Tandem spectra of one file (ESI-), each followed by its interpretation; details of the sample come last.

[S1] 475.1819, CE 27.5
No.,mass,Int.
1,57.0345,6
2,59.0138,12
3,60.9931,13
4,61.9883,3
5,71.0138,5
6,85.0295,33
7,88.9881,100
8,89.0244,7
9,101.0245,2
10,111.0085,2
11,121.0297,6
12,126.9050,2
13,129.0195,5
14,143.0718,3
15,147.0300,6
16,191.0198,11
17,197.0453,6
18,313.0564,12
Precursor ion composition C21H31O12-; no structure assigned.
Peak formulas, by exact mass: 57.0345 C3H5O-; 59.0138 C2H3O2-; 60.9931 CHO3-; 71.0138 C3H3O2-; 85.0295 C4H5O2-; 88.9881 C2HO4-; 89.0244 C3H5O3-; 121.0297 C7H5O2-; 129.0195 C5H5O4-; 147.0300 C5H7O5-; 191.0198 C6H7O7-; 197.0453 C9H9O5-; 313.0564 C13H13O9-

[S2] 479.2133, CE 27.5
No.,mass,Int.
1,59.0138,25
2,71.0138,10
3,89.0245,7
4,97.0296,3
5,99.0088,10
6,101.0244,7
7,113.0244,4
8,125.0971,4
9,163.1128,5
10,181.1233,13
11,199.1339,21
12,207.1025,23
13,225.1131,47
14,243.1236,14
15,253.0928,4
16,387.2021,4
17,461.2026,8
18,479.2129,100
Composition C21H35O12-; not identified further.
Peak formulas, by exact mass: 59.0138 C2H3O2-; 71.0138 C3H3O2-; 89.0245 C3H5O3-; 97.0296 C5H5O2-; 99.0088 C4H3O3-; 101.0244 C4H5O3-; 113.0244 C5H5O3-; 125.0971 C8H13O-; 163.1128 C11H15O-; 181.1233 C11H17O2-; 199.1339 C11H19O3-; 207.1025 C12H15O3-; 225.1131 C12H17O4-; 243.1236 C12H19O5-; 253.0928 C9H17O8-; 387.2021 C19H31O8-; 461.2026 C21H33O11-; 479.2129 C21H35O12- precursor

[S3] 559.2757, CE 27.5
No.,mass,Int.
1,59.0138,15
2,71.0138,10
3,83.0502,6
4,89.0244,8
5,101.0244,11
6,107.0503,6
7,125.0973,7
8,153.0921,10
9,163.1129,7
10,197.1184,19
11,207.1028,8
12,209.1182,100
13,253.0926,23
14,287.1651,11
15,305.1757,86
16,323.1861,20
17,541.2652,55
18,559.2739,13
Composition C27H43O12-; not identified further.
Peak formulas, by exact mass: 59.0138 C2H3O2-; 71.0138 C3H3O2-; 83.0502 C5H7O-; 89.0244 C3H5O3-; 101.0244 C4H5O3-; 107.0503 C7H7O-; 125.0973 C8H13O-; 153.0921 C9H13O2-; 163.1129 C11H15O-; 197.1184 C11H17O3-; 207.1028 C12H15O3-; 209.1182 C12H17O3-; 253.0926 C9H17O8-; 287.1651 C18H23O3-; 305.1757 C18H25O4-; 323.1861 C18H27O5-; 541.2652 C27H41O11-; 559.2739 C27H43O12- precursor

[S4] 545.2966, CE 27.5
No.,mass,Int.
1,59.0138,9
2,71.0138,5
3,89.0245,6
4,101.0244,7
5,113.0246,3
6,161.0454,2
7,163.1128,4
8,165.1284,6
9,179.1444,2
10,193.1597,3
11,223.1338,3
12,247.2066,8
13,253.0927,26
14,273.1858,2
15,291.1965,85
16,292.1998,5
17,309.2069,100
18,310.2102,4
Composition C27H45O11-; not identified further.
Peak formulas, by exact mass: 59.0138 C2H3O2-; 71.0138 C3H3O2-; 89.0245 C3H5O3-; 101.0244 C4H5O3-; 165.1284 C11H17O-; 247.2066 C17H27O-; 253.0927 C9H17O8-; 291.1965 C18H27O3-; 309.2069 C18H29O4-

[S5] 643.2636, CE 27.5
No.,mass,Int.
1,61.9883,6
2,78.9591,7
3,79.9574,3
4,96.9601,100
Unknown.

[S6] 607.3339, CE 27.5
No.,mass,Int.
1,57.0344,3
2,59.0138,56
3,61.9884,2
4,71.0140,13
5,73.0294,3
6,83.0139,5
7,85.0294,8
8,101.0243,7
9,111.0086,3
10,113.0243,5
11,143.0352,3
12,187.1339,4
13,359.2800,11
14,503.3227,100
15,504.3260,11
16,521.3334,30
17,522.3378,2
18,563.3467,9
Composition C29H51O13-; not identified further.
Peak formulas, by exact mass: 59.0138 C2H3O2-; 71.0140 C3H3O2-; 83.0139 C4H3O2-; 85.0294 C4H5O2-; 101.0243 C4H5O3-; 113.0243 C5H5O3-; 187.1339 C10H19O3-; 359.2800 C20H39O5-; 503.3227 C26H47O9-; 521.3334 C26H49O10-; 563.3467 C28H51O11-

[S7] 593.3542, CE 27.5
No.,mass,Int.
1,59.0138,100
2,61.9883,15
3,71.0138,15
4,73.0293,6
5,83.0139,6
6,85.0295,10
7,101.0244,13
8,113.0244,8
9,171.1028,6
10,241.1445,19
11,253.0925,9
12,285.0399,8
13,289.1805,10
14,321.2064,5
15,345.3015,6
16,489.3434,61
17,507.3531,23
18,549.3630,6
Composition C29H53O12-; not identified further.
Peak formulas, by exact mass: 59.0138 C2H3O2-; 71.0138 C3H3O2-; 73.0293 C3H5O2-; 83.0139 C4H3O2-; 85.0295 C4H5O2-; 101.0244 C4H5O3-; 113.0244 C5H5O3-; 171.1028 C9H15O3-; 241.1445 C13H21O4-; 345.3015 C20H41O4-; 489.3434 C26H49O8-

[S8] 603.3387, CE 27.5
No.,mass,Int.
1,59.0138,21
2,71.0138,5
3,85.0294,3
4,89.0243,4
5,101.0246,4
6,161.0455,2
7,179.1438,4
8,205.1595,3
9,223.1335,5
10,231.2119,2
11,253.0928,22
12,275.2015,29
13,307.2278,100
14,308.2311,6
C30H51O12-; most likely C29H50O10 as [M+HCOO]-. No structure assigned.
Peak formulas, by exact mass: 59.0138 C2H3O2-; 71.0138 C3H3O2-; 101.0246 C4H5O3-; 179.1438 C12H19O-; 253.0928 C9H17O8-; 275.2015 C18H27O2-; 307.2278 C19H31O3-

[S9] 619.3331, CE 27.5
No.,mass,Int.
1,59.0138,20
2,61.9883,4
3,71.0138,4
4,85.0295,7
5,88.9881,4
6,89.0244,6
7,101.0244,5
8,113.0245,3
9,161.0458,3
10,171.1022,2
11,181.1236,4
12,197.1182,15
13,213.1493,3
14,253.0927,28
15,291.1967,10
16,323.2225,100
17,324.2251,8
Composition C30H51O13-; not identified further.
Peak formulas, by exact mass: 59.0138 C2H3O2-; 71.0138 C3H3O2-; 85.0295 C4H5O2-; 89.0244 C3H5O3-; 101.0244 C4H5O3-; 197.1182 C11H17O3-; 253.0927 C9H17O8-; 291.1967 C18H27O3-; 323.2225 C19H31O4-

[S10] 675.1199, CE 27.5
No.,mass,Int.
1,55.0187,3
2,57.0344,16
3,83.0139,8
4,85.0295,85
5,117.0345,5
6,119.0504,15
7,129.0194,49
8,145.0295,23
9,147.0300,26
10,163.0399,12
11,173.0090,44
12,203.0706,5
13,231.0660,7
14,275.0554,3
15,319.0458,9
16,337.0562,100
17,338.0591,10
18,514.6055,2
Tentative composition C30H27O18-.
Peak formulas, by exact mass: 57.0344 C3H5O-; 83.0139 C4H3O2-; 85.0295 C4H5O2-; 117.0345 C8H5O-; 119.0504 C8H7O-; 129.0194 C5H5O4-; 145.0295 C9H5O2-; 147.0300 C5H7O5-; 163.0399 C9H7O3-; 173.0090 C6H5O6-; 231.0660 C13H11O4-; 319.0458 C15H11O8-; 337.0562 C15H13O9-

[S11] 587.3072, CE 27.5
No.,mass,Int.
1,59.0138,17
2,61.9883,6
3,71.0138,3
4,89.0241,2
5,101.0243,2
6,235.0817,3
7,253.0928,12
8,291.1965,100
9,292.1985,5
Composition C29H47O12-; not identified further. Likely class: Fatty Acyls.
Structure candidates for C27H44O10 [M+CH3COO]-, most likely first: CCC=CCC1C(=O)C=CC1CCCCCCCC(=O)OCC(O)COC1OC(CO)C(O)C(O)C1O 0.14; something else 0.86
Peak formulas, by exact mass: 59.0138 C2H3O2-; 253.0928 C9H17O8-; 291.1965 C18H27O3-

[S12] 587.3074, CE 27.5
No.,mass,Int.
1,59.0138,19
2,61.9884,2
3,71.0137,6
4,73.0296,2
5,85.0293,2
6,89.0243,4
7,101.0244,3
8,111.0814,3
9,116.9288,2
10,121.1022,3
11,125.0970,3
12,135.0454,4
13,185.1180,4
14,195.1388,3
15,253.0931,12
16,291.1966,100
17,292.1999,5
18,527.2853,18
Composition C29H47O12-; not identified further.
Structure candidates for C27H44O10 [M+CH3COO]-, most likely first: CCC=CCC1C(=O)C=CC1CCCCCCCC(=O)OCC(O)COC1OC(CO)C(O)C(O)C1O 0.14; something else 0.86
Peak formulas, by exact mass: 59.0138 C2H3O2-; 71.0137 C3H3O2-; 135.0454 C8H7O2-; 185.1180 C10H17O3-; 253.0931 C9H17O8-; 291.1966 C18H27O3-

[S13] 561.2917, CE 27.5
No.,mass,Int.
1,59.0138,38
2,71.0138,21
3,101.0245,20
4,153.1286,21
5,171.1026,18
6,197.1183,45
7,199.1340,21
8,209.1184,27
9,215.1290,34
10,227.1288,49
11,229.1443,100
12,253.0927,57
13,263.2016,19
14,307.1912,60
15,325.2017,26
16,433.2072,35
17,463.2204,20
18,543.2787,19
Composition C27H45O12-; not identified further.
Peak formulas, by exact mass: 59.0138 C2H3O2-; 71.0138 C3H3O2-; 101.0245 C4H5O3-; 153.1286 C10H17O-; 171.1026 C9H15O3-; 197.1183 C11H17O3-; 199.1340 C11H19O3-; 209.1184 C12H17O3-; 215.1290 C11H19O4-; 227.1288 C12H19O4-; 229.1443 C12H21O4-; 253.0927 C9H17O8-; 263.2016 C17H27O2-; 307.1912 C18H27O4-; 463.2204 C21H35O11-

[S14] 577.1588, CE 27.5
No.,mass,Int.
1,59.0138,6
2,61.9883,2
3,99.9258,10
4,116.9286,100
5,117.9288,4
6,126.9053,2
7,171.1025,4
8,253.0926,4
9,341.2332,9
No confident match or formula.

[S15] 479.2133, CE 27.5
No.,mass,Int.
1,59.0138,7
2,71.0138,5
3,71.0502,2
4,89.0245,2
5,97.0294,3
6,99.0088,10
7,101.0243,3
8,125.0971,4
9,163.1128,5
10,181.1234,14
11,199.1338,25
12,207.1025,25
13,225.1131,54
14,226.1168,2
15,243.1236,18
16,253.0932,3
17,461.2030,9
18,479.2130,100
Composition C21H35O12-; not identified further.
Peak formulas, by exact mass: 59.0138 C2H3O2-; 71.0138 C3H3O2-; 89.0245 C3H5O3-; 97.0294 C5H5O2-; 99.0088 C4H3O3-; 101.0243 C4H5O3-; 125.0971 C8H13O-; 163.1128 C11H15O-; 181.1234 C11H17O2-; 199.1338 C11H19O3-; 207.1025 C12H15O3-; 225.1131 C12H17O4-; 243.1236 C12H19O5-; 253.0932 C9H17O8-; 461.2030 C21H33O11-; 479.2130 C21H35O12- precursor

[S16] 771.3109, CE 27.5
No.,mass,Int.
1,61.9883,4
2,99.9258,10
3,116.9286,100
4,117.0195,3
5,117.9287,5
Not annotated.

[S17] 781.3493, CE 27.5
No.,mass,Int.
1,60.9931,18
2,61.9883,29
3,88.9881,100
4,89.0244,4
Unassigned.

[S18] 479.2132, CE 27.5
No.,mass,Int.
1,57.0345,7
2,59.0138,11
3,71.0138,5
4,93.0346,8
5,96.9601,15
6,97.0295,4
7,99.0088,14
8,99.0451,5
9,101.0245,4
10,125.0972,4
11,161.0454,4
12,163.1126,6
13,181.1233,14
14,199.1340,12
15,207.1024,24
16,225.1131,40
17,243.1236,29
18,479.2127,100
C21H35O12-; most likely C21H36O12 as [M-H]-. No structure assigned.
Peak formulas, by exact mass: 57.0345 C3H5O-; 59.0138 C2H3O2-; 71.0138 C3H3O2-; 93.0346 C6H5O-; 97.0295 C5H5O2-; 99.0088 C4H3O3-; 99.0451 C5H7O2-; 101.0245 C4H5O3-; 125.0972 C8H13O-; 161.0454 C6H9O5-; 163.1126 C11H15O-; 181.1233 C11H17O2-; 199.1340 C11H19O3-; 207.1024 C12H15O3-; 225.1131 C12H17O4-; 243.1236 C12H19O5-; 479.2127 C21H35O12- precursor

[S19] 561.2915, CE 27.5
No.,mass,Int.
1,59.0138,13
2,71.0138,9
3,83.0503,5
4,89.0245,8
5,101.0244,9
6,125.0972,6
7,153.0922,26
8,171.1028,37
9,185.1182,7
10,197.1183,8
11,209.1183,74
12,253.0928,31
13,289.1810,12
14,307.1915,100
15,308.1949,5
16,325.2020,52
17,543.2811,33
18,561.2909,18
Composition C27H45O12-; not identified further.
Peak formulas, by exact mass: 59.0138 C2H3O2-; 71.0138 C3H3O2-; 83.0503 C5H7O-; 89.0245 C3H5O3-; 101.0244 C4H5O3-; 125.0972 C8H13O-; 153.0922 C9H13O2-; 171.1028 C9H15O3-; 185.1182 C10H17O3-; 197.1183 C11H17O3-; 209.1183 C12H17O3-; 253.0928 C9H17O8-; 289.1810 C18H25O3-; 307.1915 C18H27O4-; 325.2020 C18H29O5-; 543.2811 C27H43O11-; 561.2909 C27H45O12- precursor

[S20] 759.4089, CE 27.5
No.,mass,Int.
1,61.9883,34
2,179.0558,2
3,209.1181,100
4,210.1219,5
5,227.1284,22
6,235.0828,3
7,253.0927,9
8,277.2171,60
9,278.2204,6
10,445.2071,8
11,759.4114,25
Unknown.

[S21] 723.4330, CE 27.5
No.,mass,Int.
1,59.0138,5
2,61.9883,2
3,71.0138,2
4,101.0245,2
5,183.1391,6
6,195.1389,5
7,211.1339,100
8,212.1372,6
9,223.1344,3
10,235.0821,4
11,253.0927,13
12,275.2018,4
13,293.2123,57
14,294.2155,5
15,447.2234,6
No confident match or formula.

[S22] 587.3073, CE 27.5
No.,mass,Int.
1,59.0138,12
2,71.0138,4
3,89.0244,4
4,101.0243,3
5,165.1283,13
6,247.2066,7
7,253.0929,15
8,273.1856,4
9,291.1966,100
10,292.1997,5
Composition C29H47O12-; not identified further.
Structure candidates for C27H44O10 [M+CH3COO]-, most likely first: CCC=CCC1C(=O)C=CC1CCCCCCCC(=O)OCC(O)COC1OC(CO)C(O)C(O)C1O 0.14; something else 0.86
Peak formulas, by exact mass: 59.0138 C2H3O2-; 71.0138 C3H3O2-; 165.1283 C11H17O-; 247.2066 C17H27O-; 253.0929 C9H17O8-; 291.1966 C18H27O3-

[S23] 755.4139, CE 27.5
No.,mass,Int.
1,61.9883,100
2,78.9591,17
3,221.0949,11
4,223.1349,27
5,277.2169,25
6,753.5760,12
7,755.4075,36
Unassigned.

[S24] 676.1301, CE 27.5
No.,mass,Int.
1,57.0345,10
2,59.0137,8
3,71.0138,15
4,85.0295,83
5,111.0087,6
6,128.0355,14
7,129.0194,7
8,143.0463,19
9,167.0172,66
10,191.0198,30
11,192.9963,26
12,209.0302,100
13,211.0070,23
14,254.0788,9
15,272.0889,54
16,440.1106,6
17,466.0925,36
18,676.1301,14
Composition C25H30N3O17S-; not identified further.
Peak formulas, by exact mass: 57.0345 C3H5O-; 59.0137 C2H3O2-; 71.0138 C3H3O2-; 85.0295 C4H5O2-; 111.0087 C5H3O3-; 128.0355 C5H6NO3-; 129.0194 C5H5O4-; 143.0463 C5H7N2O3-; 167.0172 C8H7O2S-; 191.0198 C6H7O7-; 192.9963 C9H5O3S-; 209.0302 C6H9O8-; 211.0070 C9H7O4S-; 254.0788 C10H12N3O5-; 272.0889 C10H14N3O6-; 440.1106 C21H18N3O8-; 466.0925 C19H20N3O9S-; 676.1301 C25H30N3O17S- precursor

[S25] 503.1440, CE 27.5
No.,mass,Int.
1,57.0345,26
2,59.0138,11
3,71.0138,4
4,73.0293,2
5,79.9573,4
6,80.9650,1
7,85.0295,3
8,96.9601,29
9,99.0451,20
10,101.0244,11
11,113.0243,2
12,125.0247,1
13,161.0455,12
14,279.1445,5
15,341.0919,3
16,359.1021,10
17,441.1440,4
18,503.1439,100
C18H31O14S-; most likely C18H32O14S as [M-H]-. No structure assigned.
Peak formulas, by exact mass: 57.0345 C3H5O-; 59.0138 C2H3O2-; 71.0138 C3H3O2-; 73.0293 C3H5O2-; 80.9650 HO3S-; 85.0295 C4H5O2-; 96.9601 HO4S-; 99.0451 C5H7O2-; 101.0244 C4H5O3-; 113.0243 C5H5O3-; 125.0247 C6H5O3-; 161.0455 C6H9O5-; 341.0919 C12H21O9S-; 359.1021 C12H23O10S-; 441.1440 C17H29O11S-; 503.1439 C18H31O14S- precursor

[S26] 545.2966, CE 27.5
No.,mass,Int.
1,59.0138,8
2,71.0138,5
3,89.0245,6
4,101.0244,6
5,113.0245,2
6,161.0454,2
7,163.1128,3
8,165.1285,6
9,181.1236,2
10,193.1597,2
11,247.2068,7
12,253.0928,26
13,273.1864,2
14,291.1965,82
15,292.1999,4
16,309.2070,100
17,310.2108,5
Composition C27H45O11-; not identified further.
Peak formulas, by exact mass: 59.0138 C2H3O2-; 71.0138 C3H3O2-; 89.0245 C3H5O3-; 101.0244 C4H5O3-; 165.1285 C11H17O-; 247.2068 C17H27O-; 253.0928 C9H17O8-; 291.1965 C18H27O3-; 309.2070 C18H29O4-

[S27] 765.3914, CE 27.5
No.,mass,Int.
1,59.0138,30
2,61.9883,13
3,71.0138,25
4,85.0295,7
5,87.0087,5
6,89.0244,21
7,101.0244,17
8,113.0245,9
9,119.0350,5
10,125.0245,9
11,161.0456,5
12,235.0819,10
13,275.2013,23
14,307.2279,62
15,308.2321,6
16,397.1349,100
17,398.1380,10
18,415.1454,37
Composition C36H61O17-; not identified further.
Peak formulas, by exact mass: 59.0138 C2H3O2-; 71.0138 C3H3O2-; 85.0295 C4H5O2-; 87.0087 C3H3O3-; 89.0244 C3H5O3-; 101.0244 C4H5O3-; 113.0245 C5H5O3-; 119.0350 C4H7O4-; 125.0245 C6H5O3-; 161.0456 C6H9O5-; 235.0819 C9H15O7-; 307.2279 C19H31O3-; 397.1349 C15H25O12-; 415.1454 C15H27O13-

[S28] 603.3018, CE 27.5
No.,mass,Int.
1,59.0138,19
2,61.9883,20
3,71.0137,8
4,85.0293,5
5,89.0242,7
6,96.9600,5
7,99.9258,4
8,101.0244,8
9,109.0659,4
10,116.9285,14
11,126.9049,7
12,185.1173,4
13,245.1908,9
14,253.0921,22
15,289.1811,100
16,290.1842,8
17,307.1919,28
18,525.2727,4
Composition C29H47O13-; not identified further.
Peak formulas, by exact mass: 59.0138 C2H3O2-; 71.0137 C3H3O2-; 85.0293 C4H5O2-; 89.0242 C3H5O3-; 101.0244 C4H5O3-; 109.0659 C7H9O-; 245.1908 C17H25O-; 289.1811 C18H25O3-; 307.1919 C18H27O4-; 525.2727 C27H41O10-

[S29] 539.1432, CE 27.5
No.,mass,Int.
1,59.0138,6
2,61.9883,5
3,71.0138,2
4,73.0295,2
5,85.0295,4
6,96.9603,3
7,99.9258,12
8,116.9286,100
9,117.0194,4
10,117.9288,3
No confident match or formula.

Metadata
Species named by the depositors: Begonia cucullata
Instrument: Q Exactive
Study: Reference metabolome of Begonia cucullata, several tissues, redundant spectra removed
